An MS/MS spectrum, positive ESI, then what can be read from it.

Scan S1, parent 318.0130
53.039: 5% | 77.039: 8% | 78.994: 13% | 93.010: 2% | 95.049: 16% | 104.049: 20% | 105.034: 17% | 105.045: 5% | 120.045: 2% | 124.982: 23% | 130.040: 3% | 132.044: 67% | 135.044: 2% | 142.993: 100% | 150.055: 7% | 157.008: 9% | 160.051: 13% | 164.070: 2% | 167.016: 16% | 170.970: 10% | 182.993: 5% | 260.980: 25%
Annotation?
Best structure, with high confidence: COP(=S)(OC)SCn1nnc2ccccc2c1=O (C10H12N3O3PS2, [M+H]+). Class: Diazanaphthalenes.
Peak assignments: 260.980 C9H10O3PS2+ | 142.993 C2H8O3PS+ | 105.045 C6H5N2+ | 104.049 C7H6N+ | 77.039 C6H5+ phenyl | 53.039 C4H5+
Candidates for C10H12N3O3PS2 [M+H]+, with the chance of each: COP(=S)(OC)SCn1nnc2ccccc2c1=O (96%) | something else (4%)
